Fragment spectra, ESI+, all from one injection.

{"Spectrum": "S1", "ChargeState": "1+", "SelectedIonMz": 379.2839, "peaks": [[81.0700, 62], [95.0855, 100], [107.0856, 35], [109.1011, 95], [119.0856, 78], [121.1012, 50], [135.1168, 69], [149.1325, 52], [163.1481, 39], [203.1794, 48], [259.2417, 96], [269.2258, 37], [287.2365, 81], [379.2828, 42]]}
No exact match. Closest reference: MG 18:3 ([M+H]+ 353.2686), shifted by +26.0157 (+C2H2). 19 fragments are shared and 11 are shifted. Formula C23H38O4, [M+H]+. Treat the relationship as a lead only. It comes off at 7.3 min.
Assigned peaks: 379.2828 precursor; 287.2365 C20H31O+ loss of C3H8O3; 269.2258 C20H29+; 259.2417 C19H31+; 203.1794 C15H23+; 163.1481 C12H19+; 149.1325 C11H17+; 135.1168 C10H15+; 121.1012 C9H13+; 119.0856 C9H11+; 109.1011 C8H13+; 107.0856 C8H11+; 95.0855 C7H11+; 81.0700 C6H9+

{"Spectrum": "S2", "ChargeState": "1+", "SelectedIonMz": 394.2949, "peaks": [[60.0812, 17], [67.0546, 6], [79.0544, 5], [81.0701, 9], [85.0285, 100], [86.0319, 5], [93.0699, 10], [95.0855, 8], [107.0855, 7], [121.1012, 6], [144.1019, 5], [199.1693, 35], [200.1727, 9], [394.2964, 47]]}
The ion is C23H40NO4+. (p = 1.00). It comes off at 5.9 min.
Assigned peaks: 394.2964 precursor; 199.1693 C12H23O2+; 144.1019 C7H14NO2+; 121.1012 C9H13+; 107.0855 C8H11+; 95.0855 C7H11+; 93.0699 C7H9+; 85.0285 C4H5O2+; 81.0701 C6H9+; 79.0544 C6H7+; 67.0546 C5H7+; 60.0812 C3H10N+

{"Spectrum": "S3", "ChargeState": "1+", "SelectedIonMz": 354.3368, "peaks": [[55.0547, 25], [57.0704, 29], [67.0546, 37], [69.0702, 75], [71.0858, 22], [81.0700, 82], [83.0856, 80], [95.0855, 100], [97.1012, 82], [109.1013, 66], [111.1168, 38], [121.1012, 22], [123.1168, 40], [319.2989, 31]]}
The ion is C22H44NO2+. (p = 1.00). It comes off at 7.9 min.
Assigned peaks: 319.2989 C22H39O+ loss of H2O + NH3; 123.1168 C9H15+; 121.1012 C9H13+; 111.1168 C8H15+; 109.1013 C8H13+; 97.1012 C7H13+; 95.0855 C7H11+; 83.0856 C6H11+; 81.0700 C6H9+; 71.0858 C5H11+; 69.0702 C5H9+; 67.0546 C5H7+; 57.0704 C4H9+; 55.0547 C4H7+

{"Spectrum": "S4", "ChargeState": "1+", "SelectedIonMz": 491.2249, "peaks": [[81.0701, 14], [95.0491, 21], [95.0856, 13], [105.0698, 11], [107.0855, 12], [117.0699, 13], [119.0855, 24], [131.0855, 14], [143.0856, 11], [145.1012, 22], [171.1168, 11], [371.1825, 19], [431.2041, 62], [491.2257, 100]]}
C24H36NaO9+; most likely C24H36O9 as [M+Na]+. No structure assigned. (p = 0.97). It comes off at 5.4 min.
Assigned peaks: 491.2257 precursor; 431.2041 C22H32NaO7+ loss of C2H4O2; 371.1825 C20H28NaO5+; 171.1168 C13H15+; 145.1012 C11H13+; 143.0856 C11H11+; 131.0855 C10H11+; 119.0855 C9H11+; 117.0699 C9H9+; 107.0855 C8H11+; 105.0698 C8H9+; 95.0856 C7H11+; 95.0491 C6H7O+; 81.0701 C6H9+

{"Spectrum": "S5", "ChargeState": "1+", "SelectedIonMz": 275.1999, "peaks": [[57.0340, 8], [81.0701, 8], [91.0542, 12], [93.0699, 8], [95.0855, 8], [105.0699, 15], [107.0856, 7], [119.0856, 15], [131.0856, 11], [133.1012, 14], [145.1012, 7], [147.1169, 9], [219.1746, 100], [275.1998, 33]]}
The ion is C18H27O2+. (p = 1.00). It comes off at 6.1 min.
Assigned peaks: 275.1998 precursor; 219.1746 C15H23O+ loss of C3H4O; 147.1169 C11H15+; 145.1012 C11H13+; 133.1012 C10H13+; 131.0856 C10H11+; 119.0856 C9H11+; 107.0856 C8H11+; 105.0699 C8H9+; 95.0855 C7H11+; 93.0699 C7H9+; 91.0542 C7H7+; 81.0701 C6H9+; 57.0340 C3H5O+

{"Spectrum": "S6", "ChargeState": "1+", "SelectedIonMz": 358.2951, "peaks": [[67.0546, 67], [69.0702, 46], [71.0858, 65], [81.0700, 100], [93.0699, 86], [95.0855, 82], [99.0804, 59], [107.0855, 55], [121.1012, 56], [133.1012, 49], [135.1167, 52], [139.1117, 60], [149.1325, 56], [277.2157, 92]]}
Best ion formula, uncertain: C20H40NO4+. (p = 0.72). It comes off at 6.8 min.
Assigned peaks: 277.2157 C18H29O2+ loss of C2H11NO2; 149.1325 C11H17+; 139.1117 C9H15O+; 135.1167 C10H15+; 133.1012 C10H13+; 121.1012 C9H13+; 107.0855 C8H11+; 99.0804 C6H11O+; 95.0855 C7H11+; 93.0699 C7H9+; 81.0700 C6H9+; 71.0858 C5H11+; 69.0702 C5H9+; 67.0546 C5H7+

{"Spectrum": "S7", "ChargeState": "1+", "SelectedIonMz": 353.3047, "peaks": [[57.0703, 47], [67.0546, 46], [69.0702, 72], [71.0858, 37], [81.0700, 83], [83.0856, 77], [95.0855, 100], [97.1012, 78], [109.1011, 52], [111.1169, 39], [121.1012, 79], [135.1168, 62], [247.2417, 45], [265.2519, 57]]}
The ion is best explained as C22H41O3+. It comes off at 7.7 min.
Assigned peaks: 265.2519 C18H33O+ loss of C4H8O2; 247.2417 C18H31+; 135.1168 C10H15+; 121.1012 C9H13+; 111.1169 C8H15+; 109.1011 C8H13+; 97.1012 C7H13+; 95.0855 C7H11+; 83.0856 C6H11+; 81.0700 C6H9+; 71.0858 C5H11+; 69.0702 C5H9+; 67.0546 C5H7+; 57.0703 C4H9+

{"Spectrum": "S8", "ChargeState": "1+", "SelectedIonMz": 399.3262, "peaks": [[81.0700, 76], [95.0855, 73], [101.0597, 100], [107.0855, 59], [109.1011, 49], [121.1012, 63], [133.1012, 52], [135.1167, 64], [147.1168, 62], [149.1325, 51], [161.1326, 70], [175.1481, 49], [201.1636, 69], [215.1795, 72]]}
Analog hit: ChenoDeoxyCholic acid | CC(CCC(=O)O)C1CCC2C3C(O)CC4CC(O)CCC4(C)C3CCC12C | [M+H-2H2O]+ | delta +42.0470 | +C3H6. (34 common, 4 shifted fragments) That gives C27H43O2+. Treat the relationship as a lead only. It comes off at 7.3 min.
Assigned peaks: 215.1795 C16H23+; 201.1636 C15H21+; 175.1481 C13H19+; 161.1326 C12H17+; 149.1325 C11H17+; 147.1168 C11H15+; 135.1167 C10H15+; 133.1012 C10H13+; 121.1012 C9H13+; 109.1011 C8H13+; 107.0855 C8H11+; 101.0597 C5H9O2+; 95.0855 C7H11+; 81.0700 C6H9+

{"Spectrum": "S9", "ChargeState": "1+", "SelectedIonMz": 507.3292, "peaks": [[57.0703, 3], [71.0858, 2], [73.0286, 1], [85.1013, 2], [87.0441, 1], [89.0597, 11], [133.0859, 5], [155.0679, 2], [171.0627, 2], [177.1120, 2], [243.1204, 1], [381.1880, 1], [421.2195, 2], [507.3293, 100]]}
C27H48NaO7+; most likely C27H48O7 as [M+Na]+. No structure assigned. (p = 0.96). It comes off at 6.8 min.
Assigned peaks: 507.3293 precursor; 421.2195 C21H34NaO7+ loss of C6H14; 381.1880 C18H30NaO7+; 243.1204 C10H20NaO5+; 171.0627 C6H12NaO4+; 155.0679 C6H12NaO3+; 87.0441 C4H7O2+; 85.1013 C6H13+; 73.0286 C3H5O2+; 71.0858 C5H11+; 57.0703 C4H9+
Possible structures for C27H48O7 [M+Na]+ (probability): CCCCCCC(C)(C)c1ccc(OCCOCCOCCOCCOCCOCCO)cc1, p=0.35; CCCCCCCCCc1ccc(OCCOCCOCCOCCOCCOCCO)cc1, p=0.06; something else, p=0.59

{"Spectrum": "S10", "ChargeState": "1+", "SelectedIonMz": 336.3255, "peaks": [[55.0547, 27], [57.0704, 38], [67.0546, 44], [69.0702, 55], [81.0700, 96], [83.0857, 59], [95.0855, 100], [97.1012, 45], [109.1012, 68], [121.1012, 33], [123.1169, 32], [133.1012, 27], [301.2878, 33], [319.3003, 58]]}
C22H42NO+; most likely C22H41NO as [M+H]+. No structure assigned. (p = 0.93). It comes off at 7.3 min.
Assigned peaks: 319.3003 C22H39O+ loss of NH3; 301.2878 C22H37+ loss of H2O + NH3; 133.1012 C10H13+; 123.1169 C9H15+; 121.1012 C9H13+; 109.1012 C8H13+; 97.1012 C7H13+; 95.0855 C7H11+; 83.0857 C6H11+; 81.0700 C6H9+; 69.0702 C5H9+; 67.0546 C5H7+; 57.0704 C4H9+; 55.0547 C4H7+

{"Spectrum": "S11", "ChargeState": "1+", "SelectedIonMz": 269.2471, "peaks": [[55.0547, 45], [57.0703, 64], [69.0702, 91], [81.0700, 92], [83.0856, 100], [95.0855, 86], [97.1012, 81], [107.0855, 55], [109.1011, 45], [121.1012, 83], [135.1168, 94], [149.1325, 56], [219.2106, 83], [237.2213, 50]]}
The ion is C17H33O2+. Class: Fatty Acyls. (p = 1.00). It comes off at 7.1 min.
Assigned peaks: 237.2213 C16H29O+ loss of CH4O; 219.2106 C16H27+ loss of CH6O2; 135.1168 C10H15+; 121.1012 C9H13+; 109.1011 C8H13+; 107.0855 C8H11+; 97.1012 C7H13+; 95.0855 C7H11+; 83.0856 C6H11+; 81.0700 C6H9+; 69.0702 C5H9+; 57.0703 C4H9+; 55.0547 C4H7+
Possible structures for C17H34O3 [M+H-H2O]+ (probability): methyl 7-hydroxyhexadecanoate, CCCCCCCCCC(O)CCCCCC(=O)OC, p=0.07; methyl 10-hydroxyhexadecanoate, CCCCCCC(O)CCCCCCCCC(=O)OC, p=0.07; methyl 8-hydroxyhexadecanoate, CCCCCCCCC(O)CCCCCCC(=O)OC, p=0.06; methyl 6-hydroxyhexadecanoate, CCCCCCCCCCC(O)CCCCC(=O)OC, p=0.05; methyl 9-hydroxyhexadecanoate, CCCCCCCC(O)CCCCCCCC(=O)OC, p=0.03; something else, p=0.72

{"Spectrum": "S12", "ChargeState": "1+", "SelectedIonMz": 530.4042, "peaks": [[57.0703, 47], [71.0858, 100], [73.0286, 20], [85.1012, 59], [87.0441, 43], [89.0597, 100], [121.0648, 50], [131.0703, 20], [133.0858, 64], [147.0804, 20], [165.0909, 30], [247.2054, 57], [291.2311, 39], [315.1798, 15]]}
C29H56NO7+; most likely C29H52O7 as [M+NH4]+. No structure assigned. (p = 0.98). It comes off at 7.3 min.
Assigned peaks: 315.1798 C16H27O6+; 291.2311 C19H31O2+; 247.2054 C17H27O+; 165.0909 C10H13O2+; 147.0804 C10H11O+; 131.0703 C6H11O3+; 121.0648 C8H9O+; 87.0441 C4H7O2+; 85.1012 C6H13+; 73.0286 C3H5O2+; 71.0858 C5H11+; 57.0703 C4H9+
Possible structures for C29H52O7 [M+NH4]+ (probability): CCCCCCCCCc1ccc(OCCOCCOCCOCCOCCOCCOCC)cc1, p=0.06; CCCCCCCCCCCc1ccc(OCCOCCOCCOCCOCCOCCO)cc1 (in silico), p=0.05; something else, p=0.89

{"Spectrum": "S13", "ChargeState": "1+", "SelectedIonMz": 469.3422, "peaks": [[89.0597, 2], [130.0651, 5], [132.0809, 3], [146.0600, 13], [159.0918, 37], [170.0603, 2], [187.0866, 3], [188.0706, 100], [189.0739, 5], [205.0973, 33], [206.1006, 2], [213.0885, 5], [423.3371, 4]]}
C29H45N2O3+; most likely C29H44N2O3 as [M+H]+. No structure assigned. Class: Carboxylic acids and derivatives. (p = 0.99). It comes off at 7.9 min.
Assigned peaks: 423.3371 C28H43N2O+ loss of CH2O2; 205.0973 C11H13N2O2+; 188.0706 C11H10NO2+; 159.0918 C10H11N2+; 146.0600 C9H8NO+; 130.0651 C9H8N+

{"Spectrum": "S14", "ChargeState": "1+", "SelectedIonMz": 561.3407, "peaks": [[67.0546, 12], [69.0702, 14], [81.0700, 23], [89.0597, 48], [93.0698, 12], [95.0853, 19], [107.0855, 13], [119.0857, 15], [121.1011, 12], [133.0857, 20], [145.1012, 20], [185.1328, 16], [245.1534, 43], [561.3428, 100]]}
Precursor ion composition C32H49O8+; no structure assigned. It comes off at 5.4 min.
Assigned peaks: 561.3428 precursor; 245.1534 C16H21O2+; 185.1328 C14H17+; 145.1012 C11H13+; 121.1011 C9H13+; 119.0857 C9H11+; 107.0855 C8H11+; 95.0853 C7H11+; 93.0698 C7H9+; 81.0700 C6H9+; 69.0702 C5H9+; 67.0546 C5H7+

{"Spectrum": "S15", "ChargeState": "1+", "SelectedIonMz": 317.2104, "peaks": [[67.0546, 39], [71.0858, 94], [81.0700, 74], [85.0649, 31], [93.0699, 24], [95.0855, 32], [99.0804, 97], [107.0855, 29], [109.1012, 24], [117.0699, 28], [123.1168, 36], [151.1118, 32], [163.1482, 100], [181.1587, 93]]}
The ion is C20H29O3+. (p = 1.00). It comes off at 5.5 min.
Assigned peaks: 181.1587 C12H21O+; 163.1482 C12H19+; 151.1118 C10H15O+; 123.1168 C9H15+; 117.0699 C9H9+; 109.1012 C8H13+; 107.0855 C8H11+; 99.0804 C6H11O+; 95.0855 C7H11+; 93.0699 C7H9+; 85.0649 C5H9O+; 81.0700 C6H9+; 71.0858 C5H11+; 67.0546 C5H7+

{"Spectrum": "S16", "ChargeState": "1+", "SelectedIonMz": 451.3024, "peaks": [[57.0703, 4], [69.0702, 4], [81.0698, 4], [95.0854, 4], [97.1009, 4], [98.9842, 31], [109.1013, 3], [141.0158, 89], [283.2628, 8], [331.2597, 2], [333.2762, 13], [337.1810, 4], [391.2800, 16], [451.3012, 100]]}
C24H44NaO6+; most likely C24H44O6 as [M+Na]+. No structure assigned. (p = 0.95). It comes off at 8.0 min.
Assigned peaks: 451.3012 precursor; 391.2800 C22H40NaO4+ loss of C2H4O2; 333.2762 C20H38NaO2+; 283.2628 C18H35O2+; 141.0158 C4H6NaO4+; 97.1009 C7H13+; 95.0854 C7H11+; 81.0698 C6H9+; 69.0702 C5H9+; 57.0703 C4H9+

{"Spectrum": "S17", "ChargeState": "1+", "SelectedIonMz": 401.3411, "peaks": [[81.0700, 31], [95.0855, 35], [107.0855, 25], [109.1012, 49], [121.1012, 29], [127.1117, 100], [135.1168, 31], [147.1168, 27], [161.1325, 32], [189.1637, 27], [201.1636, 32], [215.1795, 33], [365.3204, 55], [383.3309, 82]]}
Level 3: C27H44O2 | [M+H]+ | 24-oxocholesterol (LMST01010133) or isomer | C12CCC3(C)C(C(C)CCC(=O)C(C)C)CCC3C1CC=C1CC(O)CCC12C. Belongs to Lipids and lipid-like molecules > Steroids and steroid derivatives. It comes off at 5.7 min.
Assigned peaks: 383.3309 C27H43O+ loss of H2O; 365.3204 C27H41+ loss of 2 H2O; 215.1795 C16H23+; 201.1636 C15H21+; 189.1637 C14H21+; 161.1325 C12H17+; 147.1168 C11H15+; 135.1168 C10H15+; 127.1117 C8H15O+; 121.1012 C9H13+; 109.1012 C8H13+; 107.0855 C8H11+; 95.0855 C7H11+; 81.0700 C6H9+

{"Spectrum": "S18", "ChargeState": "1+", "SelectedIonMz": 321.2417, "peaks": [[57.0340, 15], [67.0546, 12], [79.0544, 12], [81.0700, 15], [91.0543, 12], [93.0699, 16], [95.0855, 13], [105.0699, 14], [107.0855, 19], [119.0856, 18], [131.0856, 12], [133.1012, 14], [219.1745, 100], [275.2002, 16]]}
The ion is C20H33O3+. (p = 1.00). It comes off at 7.3 min.
Assigned peaks: 275.2002 C18H27O2+ loss of C2H6O; 219.1745 C15H23O+; 133.1012 C10H13+; 131.0856 C10H11+; 119.0856 C9H11+; 107.0855 C8H11+; 105.0699 C8H9+; 95.0855 C7H11+; 93.0699 C7H9+; 91.0543 C7H7+; 81.0700 C6H9+; 79.0544 C6H7+; 67.0546 C5H7+; 57.0340 C3H5O+

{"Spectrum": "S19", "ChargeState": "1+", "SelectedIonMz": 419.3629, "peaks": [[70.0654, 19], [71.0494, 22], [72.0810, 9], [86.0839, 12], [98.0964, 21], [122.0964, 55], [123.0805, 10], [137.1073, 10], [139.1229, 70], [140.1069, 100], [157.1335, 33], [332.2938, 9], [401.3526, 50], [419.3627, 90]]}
Best ion formula, uncertain: C26H47N2O2+. (p = 0.90). It comes off at 7.9 min.
Assigned peaks: 419.3627 precursor; 401.3526 C26H45N2O+ loss of H2O; 332.2938 C22H38NO+ loss of C4H9NO; 157.1335 C8H17N2O+; 140.1069 C8H14NO+; 139.1229 C8H15N2+; 137.1073 C8H13N2+; 123.0805 C8H11O+; 122.0964 C8H12N+; 98.0964 C6H12N+; 72.0810 C4H10N+; 71.0494 C4H7O+; 70.0654 C4H8N+

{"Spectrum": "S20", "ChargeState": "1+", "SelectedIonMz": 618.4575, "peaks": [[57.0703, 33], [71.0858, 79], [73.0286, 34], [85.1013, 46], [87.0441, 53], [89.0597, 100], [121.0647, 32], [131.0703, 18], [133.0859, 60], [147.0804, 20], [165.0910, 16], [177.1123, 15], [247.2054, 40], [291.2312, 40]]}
C33H64NO9+; most likely C33H60O9 as [M+NH4]+. No structure assigned. (p = 0.94). It comes off at 7.2 min.
Assigned peaks: 291.2312 C19H31O2+; 247.2054 C17H27O+; 165.0910 C10H13O2+; 147.0804 C10H11O+; 131.0703 C6H11O3+; 121.0647 C8H9O+; 87.0441 C4H7O2+; 85.1013 C6H13+; 73.0286 C3H5O2+; 71.0858 C5H11+; 57.0703 C4H9+

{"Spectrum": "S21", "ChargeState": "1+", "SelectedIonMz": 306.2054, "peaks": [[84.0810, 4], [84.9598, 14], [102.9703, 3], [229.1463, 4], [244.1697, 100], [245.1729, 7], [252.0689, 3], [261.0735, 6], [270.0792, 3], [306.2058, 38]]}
The ion is C18H28NO3+. May be an in-source fragment. (p = 0.97). It comes off at 5.9 min.
Assigned peaks: 306.2058 precursor; 244.1697 C16H22NO+ loss of C2H6O2; 84.0810 C5H10N+

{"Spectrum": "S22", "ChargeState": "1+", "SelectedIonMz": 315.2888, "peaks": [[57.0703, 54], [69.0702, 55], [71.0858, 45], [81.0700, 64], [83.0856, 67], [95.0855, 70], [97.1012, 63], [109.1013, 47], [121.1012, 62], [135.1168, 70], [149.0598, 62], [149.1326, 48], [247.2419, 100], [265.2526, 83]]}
C19H39O3+; most likely C19H38O3 as [M+H]+. No structure assigned. Class: Fatty Acyls. (p = 0.96). It comes off at 7.8 min.
Assigned peaks: 265.2526 C18H33O+ loss of CH6O2; 247.2419 C18H31+ loss of CH8O3; 149.1326 C11H17+; 135.1168 C10H15+; 121.1012 C9H13+; 109.1013 C8H13+; 97.1012 C7H13+; 95.0855 C7H11+; 83.0856 C6H11+; 81.0700 C6H9+; 71.0858 C5H11+; 69.0702 C5H9+; 57.0703 C4H9+
Possible structures for C19H38O3 [M+H]+ (probability): methyl 8-hydroxyoctadecanoate, CCCCCCCCCCC(O)CCCCCCC(=O)OC, p=0.06; methyl (9R)-9-hydroxyoctadecanoate, CCCCCCCCCC(O)CCCCCCCC(=O)OC, p=0.04; methyl 13-hydroxyoctadecanoate, CCCCCC(O)CCCCCCCCCCCC(=O)OC, p=0.03; Octadecanoic acid, 7-hydroxy-, methyl ester, CCCCCCCCCCCC(O)CCCCCC(=O)OC, p=0.03; something else, p=0.84

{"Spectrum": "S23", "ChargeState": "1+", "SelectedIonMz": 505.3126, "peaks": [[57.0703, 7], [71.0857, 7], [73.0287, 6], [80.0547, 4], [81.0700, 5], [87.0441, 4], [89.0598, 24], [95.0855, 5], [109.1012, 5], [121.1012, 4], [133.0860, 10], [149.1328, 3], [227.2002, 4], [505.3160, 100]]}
The ion is C27H46NaO7+. This ion alone may not settle the call. (p = 0.92). It comes off at 7.4 min.
Assigned peaks: 505.3160 precursor; 227.2002 C14H27O2+; 149.1328 C11H17+; 121.1012 C9H13+; 109.1012 C8H13+; 95.0855 C7H11+; 87.0441 C4H7O2+; 81.0700 C6H9+; 73.0287 C3H5O2+; 71.0857 C5H11+; 57.0703 C4H9+

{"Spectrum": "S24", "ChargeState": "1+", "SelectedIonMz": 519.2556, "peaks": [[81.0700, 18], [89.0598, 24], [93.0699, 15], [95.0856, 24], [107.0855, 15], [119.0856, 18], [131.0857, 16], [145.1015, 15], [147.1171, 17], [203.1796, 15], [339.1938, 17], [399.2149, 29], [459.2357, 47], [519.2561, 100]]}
C26H40NaO9+; most likely C26H40O9 as [M+Na]+. No structure assigned. (p = 0.97). It comes off at 5.9 min.
Assigned peaks: 519.2561 precursor; 459.2357 C24H36NaO7+ loss of C2H4O2; 339.1938 C20H28NaO3+; 203.1796 C15H23+; 147.1171 C11H15+; 145.1015 C11H13+; 131.0857 C10H11+; 119.0856 C9H11+; 107.0855 C8H11+; 95.0856 C7H11+; 93.0699 C7H9+; 89.0598 C4H9O2+; 81.0700 C6H9+

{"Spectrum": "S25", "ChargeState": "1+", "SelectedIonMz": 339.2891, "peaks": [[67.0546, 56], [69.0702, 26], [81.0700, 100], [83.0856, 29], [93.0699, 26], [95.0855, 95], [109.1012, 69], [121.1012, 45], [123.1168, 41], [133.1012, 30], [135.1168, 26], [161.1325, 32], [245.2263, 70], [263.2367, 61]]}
The ion is C21H39O3+. Class: Glycerolipids. (p = 1.00). It comes off at 8.0 min.
Assigned peaks: 263.2367 C18H31O+ loss of C3H8O2; 245.2263 C18H29+ loss of C3H10O3; 161.1325 C12H17+; 135.1168 C10H15+; 133.1012 C10H13+; 123.1168 C9H15+; 121.1012 C9H13+; 109.1012 C8H13+; 95.0855 C7H11+; 93.0699 C7H9+; 83.0856 C6H11+; 81.0700 C6H9+; 69.0702 C5H9+; 67.0546 C5H7+

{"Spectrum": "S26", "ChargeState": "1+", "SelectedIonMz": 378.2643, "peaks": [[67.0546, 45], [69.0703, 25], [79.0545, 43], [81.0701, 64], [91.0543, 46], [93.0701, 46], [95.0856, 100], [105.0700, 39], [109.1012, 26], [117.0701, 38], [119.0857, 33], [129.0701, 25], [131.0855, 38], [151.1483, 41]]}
The ion is C22H36NO4+. (p = 1.00). It comes off at 5.9 min.
Assigned peaks: 151.1483 C11H19+; 131.0855 C10H11+; 129.0701 C10H9+; 119.0857 C9H11+; 117.0701 C9H9+; 109.1012 C8H13+; 105.0700 C8H9+; 95.0856 C7H11+; 93.0701 C7H9+; 91.0543 C7H7+; 81.0701 C6H9+; 79.0545 C6H7+; 69.0703 C5H9+; 67.0546 C5H7+

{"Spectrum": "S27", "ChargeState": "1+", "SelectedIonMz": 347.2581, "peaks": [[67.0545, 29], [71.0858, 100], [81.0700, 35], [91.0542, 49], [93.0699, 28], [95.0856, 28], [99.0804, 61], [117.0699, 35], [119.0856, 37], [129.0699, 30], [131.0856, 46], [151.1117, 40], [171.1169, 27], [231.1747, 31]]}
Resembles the [M+H-H2O]+ spectrum of FA 20:4;O (m/z 303.2319); the precursor differs by +C2H4O. 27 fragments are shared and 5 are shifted. That gives C22H35O3+. The scaffold is a hypothesis. It comes off at 7.0 min.
Assigned peaks: 171.1169 C13H15+; 151.1117 C10H15O+; 131.0856 C10H11+; 129.0699 C10H9+; 119.0856 C9H11+; 117.0699 C9H9+; 99.0804 C6H11O+; 95.0856 C7H11+; 93.0699 C7H9+; 91.0542 C7H7+; 81.0700 C6H9+; 71.0858 C5H11+; 67.0545 C5H7+

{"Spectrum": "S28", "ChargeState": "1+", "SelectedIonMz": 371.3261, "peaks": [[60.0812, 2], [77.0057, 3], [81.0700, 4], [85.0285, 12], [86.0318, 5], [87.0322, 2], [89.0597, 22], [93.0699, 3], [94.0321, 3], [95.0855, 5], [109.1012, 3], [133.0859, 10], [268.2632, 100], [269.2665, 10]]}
[M]+ of C21H43N2O3. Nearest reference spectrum Myristamidopropyl betaine, CCCCCCCCCCCCCC(=O)NCCC[N+](C)(C)CC(=O)O; the fit is partial, so an isomer is as likely. The spectrum does not place double bonds or branches. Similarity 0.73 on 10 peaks. It comes off at 5.7 min.
Assigned peaks: 268.2632 C17H34NO+; 109.1012 C8H13+; 95.0855 C7H11+; 81.0700 C6H9+

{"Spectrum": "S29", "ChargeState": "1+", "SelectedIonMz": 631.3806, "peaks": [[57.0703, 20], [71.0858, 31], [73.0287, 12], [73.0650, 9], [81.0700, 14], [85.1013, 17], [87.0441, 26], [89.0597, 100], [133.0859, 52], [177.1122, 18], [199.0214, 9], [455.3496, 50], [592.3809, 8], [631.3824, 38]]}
C34H56NaO9+; most likely C34H56O9 as [M+Na]+. No structure assigned. (p = 0.93). It comes off at 6.9 min.
Assigned peaks: 631.3824 precursor; 455.3496 C28H48NaO3+; 199.0214 C6H8NaO6+; 87.0441 C4H7O2+; 85.1013 C6H13+; 81.0700 C6H9+; 73.0650 C4H9O+; 73.0287 C3H5O2+; 71.0858 C5H11+; 57.0703 C4H9+

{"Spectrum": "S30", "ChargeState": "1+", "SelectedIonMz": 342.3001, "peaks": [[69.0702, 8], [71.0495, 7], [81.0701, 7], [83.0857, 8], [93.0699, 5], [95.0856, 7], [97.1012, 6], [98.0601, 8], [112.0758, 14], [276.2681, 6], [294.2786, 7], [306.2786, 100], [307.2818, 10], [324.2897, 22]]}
C20H40NO3+; most likely C20H39NO3 as [M+H]+. No structure assigned. (p = 0.91). It comes off at 6.0 min.
Assigned peaks: 324.2897 C20H38NO2+ loss of H2O; 306.2786 C20H36NO+ loss of 2 H2O; 294.2786 C19H36NO+ loss of CH4O2; 276.2681 C19H34N+ loss of CH6O3; 112.0758 C6H10NO+; 98.0601 C5H8NO+; 97.1012 C7H13+; 95.0856 C7H11+; 93.0699 C7H9+; 83.0857 C6H11+; 81.0701 C6H9+; 71.0495 C4H7O+; 69.0702 C5H9+

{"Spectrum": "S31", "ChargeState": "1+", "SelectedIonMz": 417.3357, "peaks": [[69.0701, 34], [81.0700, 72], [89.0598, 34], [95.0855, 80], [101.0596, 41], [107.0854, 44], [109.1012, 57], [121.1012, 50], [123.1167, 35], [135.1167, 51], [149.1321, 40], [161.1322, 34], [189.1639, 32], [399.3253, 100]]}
Level 3: related to the [M+H-H2O]+ ion of a known compound, CCOC(=O)CCC(C)C1CCC2C3CCC4CC(O)CCC4(C)C3CC(O)C12C, with +CH2 (+14.0157 Da). (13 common, 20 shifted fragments) Ion formula C27H45O3+. Most simply one more CH2 (methylated form or homolog), position undetermined. The formula is firmer than the structure. It comes off at 7.3 min.
Assigned peaks: 399.3253 C27H43O2+ loss of H2O; 189.1639 C14H21+; 161.1322 C12H17+; 149.1321 C11H17+; 135.1167 C10H15+; 123.1167 C9H15+; 121.1012 C9H13+; 109.1012 C8H13+; 107.0854 C8H11+; 101.0596 C5H9O2+; 95.0855 C7H11+; 81.0700 C6H9+; 69.0701 C5H9+

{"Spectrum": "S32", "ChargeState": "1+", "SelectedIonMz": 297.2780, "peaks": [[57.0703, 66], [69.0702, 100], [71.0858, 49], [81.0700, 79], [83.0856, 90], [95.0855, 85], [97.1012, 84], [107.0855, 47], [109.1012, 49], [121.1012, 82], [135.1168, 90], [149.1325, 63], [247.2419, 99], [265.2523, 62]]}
The ion is C19H37O2+. (p = 1.00). It comes off at 7.8 min.
Assigned peaks: 265.2523 C18H33O+ loss of CH4O; 247.2419 C18H31+ loss of CH6O2; 149.1325 C11H17+; 135.1168 C10H15+; 121.1012 C9H13+; 109.1012 C8H13+; 107.0855 C8H11+; 97.1012 C7H13+; 95.0855 C7H11+; 83.0856 C6H11+; 81.0700 C6H9+; 71.0858 C5H11+; 69.0702 C5H9+; 57.0703 C4H9+

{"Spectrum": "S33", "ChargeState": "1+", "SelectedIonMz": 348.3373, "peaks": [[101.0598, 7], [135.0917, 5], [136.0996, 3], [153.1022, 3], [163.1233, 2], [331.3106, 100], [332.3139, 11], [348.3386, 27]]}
Best ion formula, uncertain: C22H42N3+. (p = 0.74). It comes off at 7.4 min.
Assigned peaks: 348.3386 precursor; 331.3106 C22H39N2+ loss of NH3; 135.0917 C8H11N2+

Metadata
Species: Homo sapiens
Mass spectrometer: Q Exactive
Study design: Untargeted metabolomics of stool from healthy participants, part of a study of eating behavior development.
Clinical group: healthy
Method: C18 RP-UHPLC, Q Exactive, positive mode
Extract: ethanol-water (9:1)
Material: stool
Study: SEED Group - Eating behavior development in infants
Keywords: Metabolomics
